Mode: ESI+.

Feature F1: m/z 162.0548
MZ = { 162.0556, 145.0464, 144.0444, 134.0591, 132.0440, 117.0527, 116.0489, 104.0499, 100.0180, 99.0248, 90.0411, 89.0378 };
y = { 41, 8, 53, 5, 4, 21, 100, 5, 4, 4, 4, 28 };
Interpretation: Ion C9H8NO2+, likely [M+H]+ of C9H7NO2; structure open. Eluted at 1.9 min.
Structure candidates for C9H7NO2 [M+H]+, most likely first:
0.20 2,4-Quinolinediol, Oc1cc(O)c2ccccc2n1
0.06 2,8-Quinolinediol, O=c1ccc2cccc(O)c2[nH]1
0.04 quinoline-2,6-diol, Oc1ccc2nc(O)ccc2c1
0.04 7-hydroxy-1H-quinolin-2-one, O=c1ccc2ccc(O)cc2[nH]1
0.66 something else
Assigned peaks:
162.0556 C9H8NO2+ precursor
144.0444 C9H6NO+ (H2O lost)
134.0591 C8H8NO+ (CO lost)
132.0440 C8H6NO+ (CH2O lost)
116.0489 C8H6N+ (CH2O2 lost)
104.0499 C7H6N+ (C2H2O2 lost)
89.0378 C7H5+ (C2H3NO2 lost)

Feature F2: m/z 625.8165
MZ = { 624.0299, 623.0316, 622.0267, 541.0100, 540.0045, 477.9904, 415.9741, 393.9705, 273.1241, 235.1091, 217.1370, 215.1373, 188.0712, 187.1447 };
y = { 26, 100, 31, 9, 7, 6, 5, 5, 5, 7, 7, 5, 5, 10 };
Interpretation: Unknown. Eluted at 2.0 min.

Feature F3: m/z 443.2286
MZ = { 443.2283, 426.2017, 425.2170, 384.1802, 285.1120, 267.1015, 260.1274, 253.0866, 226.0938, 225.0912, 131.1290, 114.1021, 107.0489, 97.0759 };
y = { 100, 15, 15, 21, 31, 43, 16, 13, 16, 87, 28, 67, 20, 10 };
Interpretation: Ion C23H31N4O5+, likely [M+H]+ of C23H30N4O5; structure open. Eluted at 2.0 min.
Assigned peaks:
443.2283 C23H31N4O5+ precursor
426.2017 C23H28N3O5+ (NH3 lost)
425.2170 C23H29N4O4+ (H2O lost)
384.1802 C22H26NO5+ (CH5N3 lost)
285.1120 C17H17O4+
267.1015 C17H15O3+
260.1274 C15H18NO3+
253.0866 C16H13O3+
225.0912 C15H13O2+
131.1290 C5H15N4+
114.1021 C5H12N3+
107.0489 C7H7O+
97.0759 C5H9N2+

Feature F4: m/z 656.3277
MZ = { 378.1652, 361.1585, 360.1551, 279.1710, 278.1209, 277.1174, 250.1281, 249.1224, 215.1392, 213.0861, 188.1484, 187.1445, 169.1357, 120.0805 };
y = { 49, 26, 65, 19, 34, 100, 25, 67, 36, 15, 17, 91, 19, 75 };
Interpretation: Ion C33H46N5O9+, likely [M+H]+ of C33H45N5O9; structure open. Class: Carboxylic acids and derivatives. Eluted at 2.1 min.
Structure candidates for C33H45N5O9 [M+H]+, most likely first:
0.12 CCC(C)C(NC(=O)C(NC(=O)C(CCC(=O)O)NC(=O)C(N)Cc1ccccc1)C(C)O)C(=O)NC(Cc1ccccc1)C(=O)O (in silico)
0.07 CC(C)CC(NC(=O)C(NC(=O)C(CCC(=O)O)NC(=O)C(N)Cc1ccccc1)C(C)O)C(=O)NC(Cc1ccccc1)C(=O)O (in silico)
0.81 something else
Assigned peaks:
378.1652 C18H24N3O6+
360.1551 C18H22N3O5+
279.1710 C15H23N2O3+
277.1174 C14H17N2O4+
249.1224 C13H17N2O3+
215.1392 C10H19N2O3+
213.0861 C9H13N2O4+
187.1445 C9H19N2O2+
120.0805 C8H10N+

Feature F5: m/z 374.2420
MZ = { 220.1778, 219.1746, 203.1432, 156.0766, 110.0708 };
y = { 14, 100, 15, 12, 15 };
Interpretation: Ion C21H32N3O3+, likely [M+H]+ of C21H31N3O3; structure open. Class: Carboxylic acids and derivatives. Eluted at 2.2 min.
Structure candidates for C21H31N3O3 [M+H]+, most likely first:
0.20 CC(C)(C)c1cc(CNC(Cc2cnc[nH]2)C(=O)O)cc(C(C)(C)C)c1O (in silico)
0.80 something else
Assigned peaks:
219.1746 C15H23O+
203.1432 C14H19O+
156.0766 C6H10N3O2+
110.0708 C5H8N3+

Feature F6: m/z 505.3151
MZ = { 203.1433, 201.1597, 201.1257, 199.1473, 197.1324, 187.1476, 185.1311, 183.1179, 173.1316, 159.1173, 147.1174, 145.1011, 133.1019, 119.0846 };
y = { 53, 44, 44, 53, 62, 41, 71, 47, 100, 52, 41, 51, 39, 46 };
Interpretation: The ion is C29H45O7+. Eluted at 2.3 min.
Structure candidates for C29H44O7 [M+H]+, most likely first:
0.05 COC(=O)CCC(C)C1CCC2C3C(OC(C)=O)CC4CC(OC(C)=O)CCC4(C)C3CC(=O)C12C
0.04 COC(=O)CCC(C)C1CCC2C3C(OC(C)=O)CC4C(OC(C)=O)C(=O)CCC4(C)C3CCC12C
0.04 COC(=O)CCC(C)C1CCC2C3CCC4CC(OC(C)=O)CCC4(C)C3C(=O)C(OC(C)=O)C12C
0.87 something else
Assigned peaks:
203.1433 C14H19O+
199.1473 C15H19+
197.1324 C15H17+
187.1476 C14H19+
173.1316 C13H17+
159.1173 C12H15+
147.1174 C11H15+
145.1011 C11H13+
133.1019 C10H13+
119.0846 C9H11+

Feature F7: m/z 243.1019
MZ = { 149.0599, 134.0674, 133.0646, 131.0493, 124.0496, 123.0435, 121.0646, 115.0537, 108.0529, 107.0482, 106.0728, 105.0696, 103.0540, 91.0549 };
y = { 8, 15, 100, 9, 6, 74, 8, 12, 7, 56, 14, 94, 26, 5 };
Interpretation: Equol, C15H14O3, [M+H]+, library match (level 2). SMILES c1(O)ccc2c(c1)OCC(c1ccc(O)cc1)C2 Regioisomers cannot be ruled out by MS2. Compound class: Phenylpropanoids and polyketides / Isoflavonoids. Eluted at 2.4 min.
Assigned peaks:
149.0599 C9H9O2+ from *C1COc2cc(O)ccc2C1
133.0646 C9H9O+
131.0493 C9H7O+
123.0435 C7H7O2+
121.0646 C8H9O+
115.0537 C9H7+
107.0482 C7H7O+ hydroxybenzyl
105.0696 C8H9+
103.0540 C8H7+
91.0549 C7H7+ benzyl/tropylium

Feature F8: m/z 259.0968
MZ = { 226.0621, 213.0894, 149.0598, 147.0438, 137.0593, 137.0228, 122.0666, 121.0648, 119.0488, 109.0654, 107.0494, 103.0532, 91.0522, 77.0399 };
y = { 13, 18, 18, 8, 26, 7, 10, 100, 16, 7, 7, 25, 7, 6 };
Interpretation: The ion is C15H15O4+. Class: Stilbenes. Eluted at 2.5 min.
Assigned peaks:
226.0621 C14H10O3+•
149.0598 C9H9O2+
147.0438 C9H7O2+
137.0593 C8H9O2+
137.0228 C7H5O3+
121.0648 C8H9O+
119.0488 C8H7O+
109.0654 C7H9O+
107.0494 C7H7O+
103.0532 C8H7+

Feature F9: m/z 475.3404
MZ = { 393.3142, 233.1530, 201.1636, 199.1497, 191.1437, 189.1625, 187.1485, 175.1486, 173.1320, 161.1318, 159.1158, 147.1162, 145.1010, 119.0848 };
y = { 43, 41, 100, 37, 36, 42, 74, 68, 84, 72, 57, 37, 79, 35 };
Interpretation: The ion is C29H47O5+. Class: Prenol lipids. Eluted at 2.6 min.
Assigned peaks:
393.3142 C28H41O+ (CH6O4 lost)
233.1530 C15H21O2+
201.1636 C15H21+
191.1437 C13H19O+
187.1485 C14H19+
175.1486 C13H19+
173.1320 C13H17+
161.1318 C12H17+
159.1158 C12H15+
147.1162 C11H15+
145.1010 C11H13+
119.0848 C9H11+

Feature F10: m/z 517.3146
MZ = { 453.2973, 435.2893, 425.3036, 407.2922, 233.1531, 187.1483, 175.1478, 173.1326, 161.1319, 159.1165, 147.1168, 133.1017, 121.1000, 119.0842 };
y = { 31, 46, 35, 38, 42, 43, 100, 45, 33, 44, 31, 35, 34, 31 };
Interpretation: Ion C30H45O7+, likely [M+H]+ of C30H44O7; structure open. Class: Prenol lipids. Eluted at 2.7 min.
Assigned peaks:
453.2973 C29H41O4+ (CH2O2 + H2O lost)
435.2893 C29H39O3+ (CH6O4 lost)
425.3036 C28H41O3+ (C2H4O4 lost)
407.2922 C28H39O2+
233.1531 C15H21O2+
187.1483 C14H19+
175.1478 C13H19+
173.1326 C13H17+
161.1319 C12H17+
159.1165 C12H15+
147.1168 C11H15+
133.1017 C10H13+

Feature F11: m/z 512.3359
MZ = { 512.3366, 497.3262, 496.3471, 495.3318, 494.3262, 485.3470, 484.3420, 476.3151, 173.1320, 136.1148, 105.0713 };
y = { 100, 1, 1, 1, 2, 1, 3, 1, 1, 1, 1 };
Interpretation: Tentative composition C31H46NO5+. Eluted at 2.8 min.
Assigned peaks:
512.3366 C31H46NO5+ precursor
495.3318 C31H45NO4+•
494.3262 C31H44NO4+ (H2O lost)
484.3420 C30H46NO4+ (CO lost)
476.3151 C31H42NO3+ (2 H2O lost)
173.1320 C13H17+

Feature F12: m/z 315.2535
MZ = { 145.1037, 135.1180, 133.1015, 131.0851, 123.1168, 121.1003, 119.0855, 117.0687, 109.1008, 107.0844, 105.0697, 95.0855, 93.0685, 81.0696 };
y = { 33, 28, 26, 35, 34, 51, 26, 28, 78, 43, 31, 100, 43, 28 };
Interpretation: Ion C18H35O4+, likely [M+H]+ of C18H34O4; structure open. Eluted at 2.9 min.
Structure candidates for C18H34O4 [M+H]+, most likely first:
0.11 18-hydroxy-(9,10)-epoxy-octadecanoate, O=C(O)CCCCCCCC1OC1CCCCCCCCO
0.89 something else
Assigned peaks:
133.1015 C10H13+
131.0851 C10H11+
123.1168 C9H15+
121.1003 C9H13+
119.0855 C9H11+
109.1008 C8H13+
105.0697 C8H9+
95.0855 C7H11+
81.0696 C6H9+

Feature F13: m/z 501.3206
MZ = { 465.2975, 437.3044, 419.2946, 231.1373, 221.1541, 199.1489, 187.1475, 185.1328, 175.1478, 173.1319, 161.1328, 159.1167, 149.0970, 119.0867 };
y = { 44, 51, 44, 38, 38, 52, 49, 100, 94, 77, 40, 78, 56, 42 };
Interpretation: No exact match. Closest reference: ilexgeninA, CC1CCC2(C(=O)O)CCC3(C)C(=CCC4C5(C)CCC(O)C(C)(C(=O)O)C5CCC43C)C2C1(C)O ([M+H]+ 503.3367), shifted by -2.0157 (-H2). (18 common, 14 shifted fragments) Formula C30H44O6, [M+H]+. The scaffold is a hypothesis. Eluted at 3.0 min.
Assigned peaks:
465.2975 C30H41O4+ (2 H2O lost)
437.3044 C29H41O3+ (CH2O2 + H2O lost)
419.2946 C29H39O2+ (CH6O4 lost)
221.1541 C14H21O2+
199.1489 C15H19+
187.1475 C14H19+
185.1328 C14H17+
175.1478 C13H19+
173.1319 C13H17+
161.1328 C12H17+
159.1167 C12H15+

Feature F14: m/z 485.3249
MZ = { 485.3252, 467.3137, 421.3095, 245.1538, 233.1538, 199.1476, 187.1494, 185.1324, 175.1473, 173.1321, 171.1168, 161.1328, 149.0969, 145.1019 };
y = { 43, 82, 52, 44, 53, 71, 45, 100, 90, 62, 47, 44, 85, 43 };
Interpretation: Ion C30H45O5+, likely [M+H]+ of C30H44O5; structure open. Class: Prenol lipids. Eluted at 3.2 min.
Assigned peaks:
485.3252 C30H45O5+ precursor
467.3137 C30H43O4+ (H2O lost)
421.3095 C29H41O2+ (CH2O2 + H2O lost)
245.1538 C16H21O2+
233.1538 C15H21O2+
199.1476 C15H19+
185.1324 C14H17+
175.1473 C13H19+
173.1321 C13H17+
171.1168 C13H15+
161.1328 C12H17+
145.1019 C11H13+

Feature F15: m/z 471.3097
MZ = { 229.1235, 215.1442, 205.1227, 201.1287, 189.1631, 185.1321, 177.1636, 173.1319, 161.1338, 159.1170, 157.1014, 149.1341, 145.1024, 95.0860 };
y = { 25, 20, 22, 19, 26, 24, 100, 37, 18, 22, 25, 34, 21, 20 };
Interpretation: The ion is C29H43O5+. Eluted at 3.2 min.
Assigned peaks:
205.1227 C13H17O2+
189.1631 C14H21+
185.1321 C14H17+
177.1636 C13H21+
173.1319 C13H17+
159.1170 C12H15+
157.1014 C12H13+
95.0860 C7H11+

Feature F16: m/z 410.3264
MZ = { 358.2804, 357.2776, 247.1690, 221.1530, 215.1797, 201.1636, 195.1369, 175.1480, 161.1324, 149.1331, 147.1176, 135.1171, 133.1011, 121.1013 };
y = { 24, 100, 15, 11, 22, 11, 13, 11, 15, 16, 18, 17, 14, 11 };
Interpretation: ChenoDeoxyCholic acid, CC(CCC(=O)O)C1CCC2C3C(O)CC4CC(O)CCC4(C)C3CCC12C or a close isomer (C24H40O4, [M+NH4]+). Class: Steroids and steroid derivatives. Eluted at 3.2 min.
Structure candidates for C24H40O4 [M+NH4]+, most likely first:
0.30 Deoxycholic acid, CC(CCC(=O)O)C1CCC2C3CCC4CC(O)CCC4(C)C3CC(O)C12C
0.09 ChenoDeoxyCholic acid, CC(CCC(=O)O)C1CCC2C3C(O)CC4CC(O)CCC4(C)C3CCC12C
0.06 CC(CCC(=O)O)C1CCC2C3CCC4CC(O)CCC4(C)C3C(O)CC12C
0.05 Avideoxycholic acid, CC(CCC(=O)O)C1C(O)CC2C3CCC4CC(O)CCC4(C)C3CCC21C
0.05 Hyodeoxycholic acid, CC(CCC(=O)O)C1CCC2C3CC(O)C4CC(O)CCC4(C)C3CCC12C
0.45 something else
Assigned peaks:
357.2776 C24H37O2+ (2 H2O + NH3 lost)
221.1530 C14H21O2+
215.1797 C16H23+
201.1636 C15H21+
195.1369 C12H19O2+
175.1480 C13H19+
161.1324 C12H17+
149.1331 C11H17+
147.1176 C11H15+
135.1171 C10H15+
133.1011 C10H13+
121.1013 C9H13+

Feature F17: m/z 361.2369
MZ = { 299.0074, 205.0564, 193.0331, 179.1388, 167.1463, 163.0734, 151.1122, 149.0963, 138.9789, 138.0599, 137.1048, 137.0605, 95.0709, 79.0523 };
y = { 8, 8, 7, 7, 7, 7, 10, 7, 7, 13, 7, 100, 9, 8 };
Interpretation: The ion is C22H33O4+. Eluted at 3.4 min.
Assigned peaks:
151.1122 C10H15O+
149.0963 C10H13O+
137.0605 C8H9O2+

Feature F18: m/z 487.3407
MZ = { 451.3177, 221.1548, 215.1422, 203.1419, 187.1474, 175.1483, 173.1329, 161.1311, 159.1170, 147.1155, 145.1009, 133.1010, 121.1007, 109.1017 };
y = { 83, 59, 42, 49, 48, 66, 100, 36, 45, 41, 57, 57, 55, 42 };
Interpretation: The ion is C30H47O5+. Eluted at 3.4 min.
Assigned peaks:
215.1422 C15H19O+
203.1419 C14H19O+
187.1474 C14H19+
175.1483 C13H19+
173.1329 C13H17+
159.1170 C12H15+
145.1009 C11H13+
133.1010 C10H13+
121.1007 C9H13+
109.1017 C8H13+

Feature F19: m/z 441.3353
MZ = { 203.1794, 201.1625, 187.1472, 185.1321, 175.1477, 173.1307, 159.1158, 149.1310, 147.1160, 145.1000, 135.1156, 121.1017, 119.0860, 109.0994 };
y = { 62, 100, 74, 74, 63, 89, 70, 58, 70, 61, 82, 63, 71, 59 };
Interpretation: The ion is C29H45O3+. Eluted at 3.5 min.
Assigned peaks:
203.1794 C15H23+
201.1625 C15H21+
187.1472 C14H19+
185.1321 C14H17+
175.1477 C13H19+
159.1158 C12H15+
147.1160 C11H15+
121.1017 C9H13+
119.0860 C9H11+

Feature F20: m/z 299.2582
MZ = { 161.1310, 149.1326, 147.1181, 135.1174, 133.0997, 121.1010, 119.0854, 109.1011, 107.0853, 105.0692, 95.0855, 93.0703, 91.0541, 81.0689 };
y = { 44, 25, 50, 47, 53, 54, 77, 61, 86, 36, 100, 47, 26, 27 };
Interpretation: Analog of 11-deoxy Prostaglandin F1-beta (CCCCCC(O)C=CC1CCC(O)C1CCCCCCC(=O)O); mass difference -42.0106, -C2H2O. 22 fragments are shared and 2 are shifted. That gives C18H34O3 ([M+H]+). Treat the relationship as a lead only. Eluted at 3.9 min.
Assigned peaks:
149.1326 C11H17+
135.1174 C10H15+
121.1010 C9H13+
119.0854 C9H11+
109.1011 C8H13+
107.0853 C8H11+
105.0692 C8H9+
95.0855 C7H11+
93.0703 C7H9+
91.0541 C7H7+
81.0689 C6H9+

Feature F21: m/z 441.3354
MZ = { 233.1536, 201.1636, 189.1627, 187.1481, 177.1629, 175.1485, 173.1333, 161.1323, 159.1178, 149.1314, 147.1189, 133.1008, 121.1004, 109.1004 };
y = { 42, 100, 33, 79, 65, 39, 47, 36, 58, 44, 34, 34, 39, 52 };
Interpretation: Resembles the [M+H-H2O]+ spectrum of arjunic acid (CC1(C)CCC2(C(=O)O)CCC3(C)C(=CCC4C5(C)CC(O)C(O)C(C)(C)C5CCC43C)C2C1O, m/z 471.3469); the precursor differs by -CH2O. (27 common, 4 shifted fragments) That gives C29H45O3+. The scaffold is a hypothesis. Eluted at 4.1 min.
Assigned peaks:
201.1636 C15H21+
189.1627 C14H21+
187.1481 C14H19+
177.1629 C13H21+
175.1485 C13H19+
161.1323 C12H17+
149.1314 C11H17+
133.1008 C10H13+
121.1004 C9H13+
109.1004 C8H13+

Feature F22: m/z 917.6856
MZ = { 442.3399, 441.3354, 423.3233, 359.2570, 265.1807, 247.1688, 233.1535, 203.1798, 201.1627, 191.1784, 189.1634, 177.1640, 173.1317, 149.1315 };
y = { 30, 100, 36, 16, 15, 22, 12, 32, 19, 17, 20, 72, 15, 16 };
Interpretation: The ion is C58H93O8+. Eluted at 4.1 min.
Assigned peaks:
441.3354 C29H45O3+
423.3233 C29H43O2+
359.2570 C23H35O3+
265.1807 C16H25O3+
247.1688 C16H23O2+
233.1535 C15H21O2+
203.1798 C15H23+
201.1627 C15H21+
191.1784 C14H23+
189.1634 C14H21+
177.1640 C13H21+
173.1317 C13H17+
149.1315 C11H17+

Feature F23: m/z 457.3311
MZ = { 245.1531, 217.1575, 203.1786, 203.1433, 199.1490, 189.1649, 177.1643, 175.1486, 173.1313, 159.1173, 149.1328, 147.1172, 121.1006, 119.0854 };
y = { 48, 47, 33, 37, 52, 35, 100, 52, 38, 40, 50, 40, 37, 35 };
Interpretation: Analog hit: Betulonic acid | C=C(C)C1CCC2(C(=O)O)CCC3(C)C(CCC4C5(C)CCC(=O)C(C)(C)C5CCC43C)C12 | [M+H]+ | delta +1.9793 | +O -CH2. (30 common, 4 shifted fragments) That gives C29H44O4 ([M+H]+). The formula is firmer than the structure. Eluted at 4.5 min.
Assigned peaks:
217.1575 C15H21O+
203.1786 C15H23+
203.1433 C14H19O+
199.1490 C15H19+
177.1643 C13H21+
175.1486 C13H19+
159.1173 C12H15+
149.1328 C11H17+
147.1172 C11H15+
121.1006 C9H13+
119.0854 C9H11+

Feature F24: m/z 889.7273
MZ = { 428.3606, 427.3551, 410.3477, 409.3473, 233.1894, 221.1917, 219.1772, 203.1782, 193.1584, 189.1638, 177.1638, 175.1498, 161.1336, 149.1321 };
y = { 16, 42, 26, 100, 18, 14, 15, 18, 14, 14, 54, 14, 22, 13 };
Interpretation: The ion is C58H97O6+. Eluted at 4.6 min.
Assigned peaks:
427.3551 C29H47O2+
409.3473 C29H45O+
233.1894 C16H25O+
203.1782 C15H23+
193.1584 C13H21O+
189.1638 C14H21+
177.1638 C13H21+
149.1321 C11H17+

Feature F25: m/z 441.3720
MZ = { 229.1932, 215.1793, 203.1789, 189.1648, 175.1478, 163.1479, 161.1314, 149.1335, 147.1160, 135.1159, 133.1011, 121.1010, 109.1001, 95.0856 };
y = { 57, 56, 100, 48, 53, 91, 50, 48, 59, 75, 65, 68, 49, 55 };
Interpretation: The ion is C30H49O2+. Class: Prenol lipids. Eluted at 4.6 min.
Assigned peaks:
215.1793 C16H23+
203.1789 C15H23+
175.1478 C13H19+
163.1479 C12H19+
161.1314 C12H17+
147.1160 C11H15+
135.1159 C10H15+
133.1011 C10H13+
121.1010 C9H13+
109.1001 C8H13+
95.0856 C7H11+

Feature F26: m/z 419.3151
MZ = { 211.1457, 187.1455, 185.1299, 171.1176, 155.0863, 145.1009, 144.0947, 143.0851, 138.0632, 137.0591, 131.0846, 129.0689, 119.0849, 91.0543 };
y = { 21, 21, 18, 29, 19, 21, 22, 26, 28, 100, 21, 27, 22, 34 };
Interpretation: The ion is C26H43O4+. Eluted at 4.8 min.
Structure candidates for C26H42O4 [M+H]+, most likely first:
0.22 Maxacalcitol, C=C1C(=CC=C2CCCC3(C)C2CCC3C(C)OCCC(C)(C)O)CC(O)CC1O
0.78 something else
Assigned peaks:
171.1176 C13H15+
155.0863 C12H11+
145.1009 C11H13+
143.0851 C11H11+
137.0591 C8H9O2+
131.0846 C10H11+
129.0689 C10H9+
119.0849 C9H11+
91.0543 C7H7+

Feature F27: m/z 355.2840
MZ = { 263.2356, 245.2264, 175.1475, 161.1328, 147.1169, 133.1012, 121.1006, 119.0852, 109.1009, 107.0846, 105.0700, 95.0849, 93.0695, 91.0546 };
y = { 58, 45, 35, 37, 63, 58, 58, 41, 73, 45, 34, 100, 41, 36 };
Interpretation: Ion C21H39O4+, likely [M+H]+ of C21H38O4; structure open. Class: Fatty Acyls. Eluted at 4.9 min.
Assigned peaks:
263.2356 C18H31O+ (C3H8O3 lost)
245.2264 C18H29+
175.1475 C13H19+
161.1328 C12H17+
147.1169 C11H15+
133.1012 C10H13+
121.1006 C9H13+
119.0852 C9H11+
109.1009 C8H13+
107.0846 C8H11+
105.0700 C8H9+
95.0849 C7H11+
93.0695 C7H9+
91.0546 C7H7+

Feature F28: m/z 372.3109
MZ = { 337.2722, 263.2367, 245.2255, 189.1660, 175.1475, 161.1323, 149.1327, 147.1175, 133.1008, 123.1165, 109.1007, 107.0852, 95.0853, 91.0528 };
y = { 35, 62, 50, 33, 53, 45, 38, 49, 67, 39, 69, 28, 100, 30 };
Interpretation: Level 3: C21H38O4 | [M+NH4]+ | MG 18:2 or isomer. Double-bond position and branching are not determined. Belongs to monoacylglycerol. Eluted at 5.0 min.
Assigned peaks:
337.2722 C21H37O3+ (H2O + NH3 lost)
263.2367 C18H31O+
245.2255 C18H29+
175.1475 C13H19+
161.1323 C12H17+
149.1327 C11H17+
147.1175 C11H15+
133.1008 C10H13+
123.1165 C9H15+
109.1007 C8H13+
107.0852 C8H11+
95.0853 C7H11+

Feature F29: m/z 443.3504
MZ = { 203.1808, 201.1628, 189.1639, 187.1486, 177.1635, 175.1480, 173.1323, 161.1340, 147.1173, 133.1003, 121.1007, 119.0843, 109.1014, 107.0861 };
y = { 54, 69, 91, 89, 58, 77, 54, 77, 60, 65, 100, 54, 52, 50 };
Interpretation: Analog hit: Soyaspongenol C | CC1(C)C=CC2(C)CCC3(C)C(=CCC4C5(C)CCC(O)C(C)(CO)C5CCC43C)C2C1 | [M+H]+ | delta +1.9793 | +O -CH2. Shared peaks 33, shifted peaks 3. That gives C29H46O3 ([M+H]+). The formula is firmer than the structure. Eluted at 5.0 min.
Assigned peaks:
201.1628 C15H21+
189.1639 C14H21+
187.1486 C14H19+
177.1635 C13H21+
175.1480 C13H19+
173.1323 C13H17+
147.1173 C11H15+
133.1003 C10H13+
121.1007 C9H13+
109.1014 C8H13+
107.0861 C8H11+

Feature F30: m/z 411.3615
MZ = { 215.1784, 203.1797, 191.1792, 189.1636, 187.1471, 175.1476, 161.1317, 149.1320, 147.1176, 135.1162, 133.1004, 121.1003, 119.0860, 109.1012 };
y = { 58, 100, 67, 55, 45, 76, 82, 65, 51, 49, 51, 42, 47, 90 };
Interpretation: Ion C29H47O+, likely [M+H]+ of C29H46O; structure open. Class: Prenol lipids. Eluted at 5.7 min.
Structure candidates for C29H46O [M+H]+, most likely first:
0.29 CC1(C)CCC2CCC3(C)C(=CCC4C5(C)CCC(=O)C(C)(C)C5CCC43C)C2C1
0.03 CC1CCC2(C)CCC3(C)C(=CCC4C5(C)CCC(=O)C(C)C5CCC43C)C2C1C
0.68 something else
Assigned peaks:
215.1784 C16H23+
203.1797 C15H23+
191.1792 C14H23+
189.1636 C14H21+
187.1471 C14H19+
175.1476 C13H19+
161.1317 C12H17+
149.1320 C11H17+
147.1176 C11H15+
135.1162 C10H15+
133.1004 C10H13+
121.1003 C9H13+
119.0860 C9H11+
109.1012 C8H13+

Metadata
Source: Mus musculus
MS platform: impact
Material: feces
Genotype: ApoE knockout
Project: ApoE-Knockout Mice Hypoxia Antibiotics
Accession: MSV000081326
